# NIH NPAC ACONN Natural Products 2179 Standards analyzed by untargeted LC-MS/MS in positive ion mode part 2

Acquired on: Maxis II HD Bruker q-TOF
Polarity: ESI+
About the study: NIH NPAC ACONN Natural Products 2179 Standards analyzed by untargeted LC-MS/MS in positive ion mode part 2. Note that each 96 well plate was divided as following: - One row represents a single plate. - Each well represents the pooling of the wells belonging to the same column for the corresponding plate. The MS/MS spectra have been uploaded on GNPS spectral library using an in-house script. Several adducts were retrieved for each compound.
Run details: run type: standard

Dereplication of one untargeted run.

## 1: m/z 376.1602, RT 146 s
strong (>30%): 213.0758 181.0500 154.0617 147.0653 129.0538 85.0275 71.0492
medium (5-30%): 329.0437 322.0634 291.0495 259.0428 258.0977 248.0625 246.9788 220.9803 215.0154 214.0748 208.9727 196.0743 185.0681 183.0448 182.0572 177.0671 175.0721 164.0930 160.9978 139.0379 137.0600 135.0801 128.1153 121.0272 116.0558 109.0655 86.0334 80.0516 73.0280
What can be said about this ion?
Ion formula C16H26NO9+; adduct and structure open. Likely class: Organooxygen compounds. Confidence 0.99.

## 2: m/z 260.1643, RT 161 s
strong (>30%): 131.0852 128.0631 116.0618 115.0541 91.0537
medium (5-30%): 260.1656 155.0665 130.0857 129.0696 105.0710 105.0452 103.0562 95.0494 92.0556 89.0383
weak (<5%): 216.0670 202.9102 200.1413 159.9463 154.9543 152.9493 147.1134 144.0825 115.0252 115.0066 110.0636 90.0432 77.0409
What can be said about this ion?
Ion formula C16H22NO2+; adduct and structure open. Confidence 0.99.

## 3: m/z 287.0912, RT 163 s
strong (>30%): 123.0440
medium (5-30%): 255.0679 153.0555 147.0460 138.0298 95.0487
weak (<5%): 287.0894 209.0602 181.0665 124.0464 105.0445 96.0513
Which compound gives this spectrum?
C16H15O5+; most likely C16H14O5 as [M+H]+. No structure assigned. Likely class: Isoflavonoids. Confidence 0.96.
Possible structures for C16H14O5 [M+H]+ (probability): Melilitocarpan B, COc1ccc2c(c1O)OCC1c3ccc(O)cc3OC21: 13%; Nissicarpin, COc1cc(O)c2c(c1)OC1c3ccc(O)cc3OCC21: 4%; COc1cc(O)c2c(c1)OCC1c3ccc(O)cc3OC21: 3%; not listed: 80%

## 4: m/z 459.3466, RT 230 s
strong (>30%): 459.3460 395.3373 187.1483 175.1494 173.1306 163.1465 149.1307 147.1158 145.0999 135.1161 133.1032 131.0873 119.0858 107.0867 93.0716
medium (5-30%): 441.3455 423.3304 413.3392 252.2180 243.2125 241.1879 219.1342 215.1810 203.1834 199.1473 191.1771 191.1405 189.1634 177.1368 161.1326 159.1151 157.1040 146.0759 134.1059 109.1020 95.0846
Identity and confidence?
C29H47O4+; most likely C29H46O4 as [M+H]+. No structure assigned. Confidence 0.91.
Possible structures for C29H46O4 [M+H]+ (probability): Platanic acid, CC(=O)C1CCC2(C(=O)O)CCC3(C)C(CCC4C5(C)CCC(O)C(C)(C)C5CCC43C)C12: 20%; not listed: 80%

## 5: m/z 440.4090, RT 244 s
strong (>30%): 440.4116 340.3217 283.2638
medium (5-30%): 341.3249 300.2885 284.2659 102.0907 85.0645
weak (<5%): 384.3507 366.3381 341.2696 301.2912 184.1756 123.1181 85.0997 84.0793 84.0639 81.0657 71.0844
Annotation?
C27H54NO3+; most likely C27H53NO3 as [M+H]+. No structure assigned. Confidence 0.94.
Possible structures for C27H53NO3 [M+H]+ (probability): CCCCCCCCCCCCCCCC(=O)OCCN1C(C)(C)CC(O)CC1(C)C (in silico): 20%; not listed: 80%

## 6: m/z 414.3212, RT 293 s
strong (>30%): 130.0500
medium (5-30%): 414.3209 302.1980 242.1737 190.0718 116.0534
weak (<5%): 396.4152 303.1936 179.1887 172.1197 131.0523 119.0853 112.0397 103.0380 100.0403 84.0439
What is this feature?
C23H44NO5+; most likely C23H43NO5 as [M+H]+. No structure assigned. Confidence 0.93.

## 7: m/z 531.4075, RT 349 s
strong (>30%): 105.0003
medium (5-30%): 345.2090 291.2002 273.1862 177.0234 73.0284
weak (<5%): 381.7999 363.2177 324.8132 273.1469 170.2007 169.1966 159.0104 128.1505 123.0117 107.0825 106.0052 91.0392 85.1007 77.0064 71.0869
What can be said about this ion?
C30H59O5S+; most likely C30H58O5S as [M+H]+. No structure assigned. Confidence 0.96.
Possible structures for C30H58O5S [M+H]+ (probability): Didodecyl 3,3'-sulphinylbispropionate, CCCCCCCCCCCCOC(=O)CC[S+]([O-])CCC(=O)OCCCCCCCCCCCC: 44%; CCCCCCCCCCCCOC(=O)CCSCCC(=O)OCCCCCCC(O)CCCCC: 4%; CCCCCCCCCCCCOC(=O)CCSCC(O)C(=O)OCCCCCCCCCCCC: 3%; CCCCCCCCCCCCOC(=O)CCSCCC(=O)OCCCCCCCCCCCCO (in silico): 3%; not listed: 46%
